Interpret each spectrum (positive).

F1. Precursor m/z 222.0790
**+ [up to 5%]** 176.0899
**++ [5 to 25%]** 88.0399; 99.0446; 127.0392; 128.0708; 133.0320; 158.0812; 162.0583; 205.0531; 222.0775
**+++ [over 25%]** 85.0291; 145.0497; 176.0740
Likely formula C8H15NO4S ([M+H]+, ion C8H16NO4S+). Confidence 0.94. RT = 0.5 min.
Peak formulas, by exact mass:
- 85.0291: C4H5O2+
- 88.0399: C3H6NO2+
- 99.0446: C5H7O2+
- 127.0392: C6H7O3+ loss of C2H9NOS
- 128.0708: C6H10NO2+ loss of C2H6O2S
- 133.0320: C5H9O2S+ loss of C3H7NO2
- 145.0497: C6H9O4+ loss of C2H7NS
- 158.0812: C7H12NO3+ loss of CH4OS
- 162.0583: C6H12NO2S+ loss of C2H4O2
- 176.0740: C7H14NO2S+ loss of CH2O2
- 205.0531: C8H13O4S+ loss of NH3
- 222.0775: C8H16NO4S+ (precursor)

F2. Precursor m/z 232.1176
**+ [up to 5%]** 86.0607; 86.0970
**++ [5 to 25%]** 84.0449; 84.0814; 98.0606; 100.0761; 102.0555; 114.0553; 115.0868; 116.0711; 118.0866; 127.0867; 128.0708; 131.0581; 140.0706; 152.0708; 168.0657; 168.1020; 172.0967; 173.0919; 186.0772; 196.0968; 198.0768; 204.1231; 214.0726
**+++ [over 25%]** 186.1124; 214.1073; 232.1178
Composition C10H18NO5+; not identified further. Confidence 0.99. RT = 0.4 min.
Peak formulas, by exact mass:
- 84.0449: C4H6NO+
- 84.0814: C5H10N+
- 86.0607: C4H8NO+
- 86.0970: C5H12N+
- 98.0606: C5H8NO+
- 100.0761: C5H10NO+
- 102.0555: C4H8NO2+
- 114.0553: C5H8NO2+
- 116.0711: C5H10NO2+
- 118.0866: C5H12NO2+
- 128.0708: C6H10NO2+
- 140.0706: C7H10NO2+ loss of C3H8O3
- 152.0708: C8H10NO2+ loss of C2H8O3
- 168.0657: C8H10NO3+ loss of C2H8O2
- 168.1020: C9H14NO2+ loss of CH2O2 + H2O
- 172.0967: C8H14NO3+ loss of C2H4O2
- 186.0772: C8H12NO4+ loss of C2H6O
- 186.1124: C9H16NO3+ loss of CH2O2
- 196.0968: C10H14NO3+ loss of 2 H2O
- 198.0768: C9H12NO4+ loss of CH6O
- 204.1231: C9H18NO4+ loss of CO
- 214.1073: C10H16NO4+ loss of H2O
- 232.1178: C10H18NO5+ (precursor)

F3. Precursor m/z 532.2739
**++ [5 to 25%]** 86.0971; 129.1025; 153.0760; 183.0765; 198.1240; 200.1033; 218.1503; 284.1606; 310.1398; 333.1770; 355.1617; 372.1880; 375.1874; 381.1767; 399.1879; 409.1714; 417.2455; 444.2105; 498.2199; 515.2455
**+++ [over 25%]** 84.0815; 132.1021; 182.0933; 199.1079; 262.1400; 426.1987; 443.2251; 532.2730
Likely formula C21H37N7O9 ([M+H]+, ion C21H38N7O9+). Confidence 0.94. RT = 0.5 min.
Peak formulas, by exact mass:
- 84.0815: C5H10N+
- 86.0971: C5H12N+
- 129.1025: C6H13N2O+
- 132.1021: C6H14NO2+
- 153.0760: C5H13O5+
- 182.0933: C8H12N3O2+
- 183.0765: C8H11N2O3+
- 198.1240: C9H16N3O2+
- 199.1079: C9H15N2O3+
- 200.1033: C8H14N3O3+
- 218.1503: C9H20N3O3+
- 262.1400: C10H20N3O5+
- 284.1606: C13H22N3O4+
- 310.1398: C14H20N3O5+
- 333.1770: C13H25N4O6+
- 355.1617: C15H23N4O6+
- 372.1880: C15H26N5O6+
- 375.1874: C15H27N4O7+
- 381.1767: C17H25N4O6+
- 399.1879: C17H27N4O7+
- 409.1714: C18H25N4O7+
- 417.2455: C17H33N6O6+
- 426.1987: C18H28N5O7+
- 443.2251: C18H31N6O7+ loss of C3H7NO2
- 444.2105: C18H30N5O8+ loss of C3H8N2O
- 515.2455: C21H35N6O9+ loss of NH3
- 532.2730: C21H38N7O9+ (precursor)

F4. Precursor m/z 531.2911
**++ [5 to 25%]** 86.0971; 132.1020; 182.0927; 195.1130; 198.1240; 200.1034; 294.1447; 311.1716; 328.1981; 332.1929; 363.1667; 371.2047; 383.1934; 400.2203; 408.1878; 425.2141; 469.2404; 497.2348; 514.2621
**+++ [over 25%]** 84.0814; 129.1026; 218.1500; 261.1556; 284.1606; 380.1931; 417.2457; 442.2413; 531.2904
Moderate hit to None-AqKA[3-NH2-n], CC(N)C(=O)NC(CCC(=O)NC(CCCCNC(=O)C(N)CC(N)=O)C(=O)NC(C)C(=O)O)C(N)=O; C21H38N8O8 as [M+H]+. The formula is firmer than the structure. RT = 0.4 min.
Peak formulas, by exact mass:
- 84.0814: C5H10N+
- 129.1026: C6H13N2O+
- 182.0927: C8H12N3O2+
- 195.1130: C10H15N2O2+
- 198.1240: C9H16N3O2+
- 200.1034: C8H14N3O3+
- 218.1500: C9H20N3O3+
- 261.1556: C10H21N4O4+
- 284.1606: C13H22N3O4+
- 294.1447: C14H20N3O4+
- 332.1929: C13H26N5O5+
- 371.2047: C15H27N6O5+
- 380.1931: C17H26N5O5+
- 400.2203: C17H30N5O6+
- 408.1878: C18H26N5O6+
- 417.2457: C17H33N6O6+
- 425.2141: C18H29N6O6+
- 442.2413: C18H32N7O6+ loss of C3H7NO2
- 531.2904: C21H39N8O8+ (precursor)

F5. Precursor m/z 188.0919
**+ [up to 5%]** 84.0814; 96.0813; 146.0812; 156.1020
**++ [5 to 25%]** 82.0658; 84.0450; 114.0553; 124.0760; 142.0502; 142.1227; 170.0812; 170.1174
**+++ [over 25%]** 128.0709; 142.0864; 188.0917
Composition C8H14NO4+; not identified further. Class: Carboxylic acids and derivatives. Confidence 1.00. RT = 0.4 min.
Peak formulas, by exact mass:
- 82.0658: C5H8N+
- 84.0450: C4H6NO+
- 96.0813: C6H10N+ loss of C2H4O4
- 114.0553: C5H8NO2+ loss of C3H6O2
- 124.0760: C7H10NO+ loss of CH2O2 + H2O
- 128.0709: C6H10NO2+ loss of C2H4O2
- 142.0502: C6H8NO3+ loss of C2H6O
- 142.0864: C7H12NO2+ loss of CH2O2
- 170.0812: C8H12NO3+ loss of H2O
- 188.0917: C8H14NO4+ (precursor)

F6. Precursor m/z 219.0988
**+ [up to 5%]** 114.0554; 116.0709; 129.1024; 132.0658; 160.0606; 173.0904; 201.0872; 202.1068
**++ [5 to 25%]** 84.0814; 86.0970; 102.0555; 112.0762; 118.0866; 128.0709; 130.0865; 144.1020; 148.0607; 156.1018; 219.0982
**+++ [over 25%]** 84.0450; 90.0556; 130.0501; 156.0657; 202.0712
Likely formula C8H14N2O5 ([M+H]+, ion C8H15N2O5+). Confidence 0.96. RT = 0.4 min.
Peak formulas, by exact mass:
- 84.0450: C4H6NO+
- 84.0814: C5H10N+
- 86.0970: C5H12N+
- 90.0556: C3H8NO2+
- 102.0555: C4H8NO2+
- 112.0762: C6H10NO+
- 118.0866: C5H12NO2+
- 128.0709: C6H10NO2+ loss of C2H5NO3
- 129.1024: C6H13N2O+ loss of C2H2O4
- 130.0501: C5H8NO3+ loss of C3H7NO2
- 130.0865: C6H12NO2+ loss of C2H3NO3
- 144.1020: C7H14NO2+ loss of CHNO3
- 148.0607: C5H10NO4+ loss of C3H5NO
- 156.0657: C7H10NO3+ loss of CH5NO2
- 160.0606: C6H10NO4+ loss of C2H5NO
- 201.0872: C8H13N2O4+ loss of H2O
- 202.0712: C8H12NO5+ loss of NH3
- 219.0982: C8H15N2O5+ (precursor)
Candidates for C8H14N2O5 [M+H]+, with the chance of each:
- CC(NC(=O)CCC(N)C(=O)O)C(=O)O, p=0.19
- something else, p=0.81

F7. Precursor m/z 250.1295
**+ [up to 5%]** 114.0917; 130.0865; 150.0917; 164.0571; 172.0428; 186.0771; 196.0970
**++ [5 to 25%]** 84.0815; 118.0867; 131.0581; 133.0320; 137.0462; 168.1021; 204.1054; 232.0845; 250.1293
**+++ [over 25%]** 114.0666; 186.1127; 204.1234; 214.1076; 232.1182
Likely formula C10H19NO6 ([M+H]+, ion C10H20NO6+). Confidence 0.95. RT = 0.4 min.
Peak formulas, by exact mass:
- 84.0815: C5H10N+
- 118.0867: C5H12NO2+
- 168.1021: C9H14NO2+ loss of CH6O4
- 186.1127: C9H16NO3+ loss of CH2O2 + H2O
- 196.0970: C10H14NO3+ loss of 3 H2O
- 204.1234: C9H18NO4+ loss of CH2O2
- 214.1076: C10H16NO4+ loss of 2 H2O
- 232.1182: C10H18NO5+ loss of H2O
- 250.1293: C10H20NO6+ (precursor)
Candidates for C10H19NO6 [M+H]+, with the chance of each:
- CC(C)C(NCC1(O)OCC(O)C1O)C(=O)O (in silico), p=0.14
- CC(C)C(NCC(=O)C(O)C(O)CO)C(=O)O, p=0.13
- O=C(O)CCCCNCC1(O)OCC(O)C1O, p=0.04
- something else, p=0.69

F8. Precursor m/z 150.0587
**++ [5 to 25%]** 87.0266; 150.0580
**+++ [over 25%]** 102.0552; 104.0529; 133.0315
Composition C5H12NO2S+; not identified further. Confidence 1.00. RT = 0.4 min.
Peak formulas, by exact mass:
- 87.0266: C4H7S+ loss of CH5NO2
- 102.0552: C4H8NO2+ loss of CH4S
- 104.0529: C4H10NS+ loss of CH2O2
- 133.0315: C5H9O2S+ loss of NH3
- 150.0580: C5H12NO2S+ (precursor)

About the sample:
Organism: Mus musculus
MS platform: Q Exactive
Preparation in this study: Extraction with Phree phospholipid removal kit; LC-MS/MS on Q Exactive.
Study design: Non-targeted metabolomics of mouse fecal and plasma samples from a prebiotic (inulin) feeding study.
Run details: treatment: inulin prebiotic; extract: Phree phospholipid removal kit; material: feces
Dataset: Plasma and Fecal Samples
Accession: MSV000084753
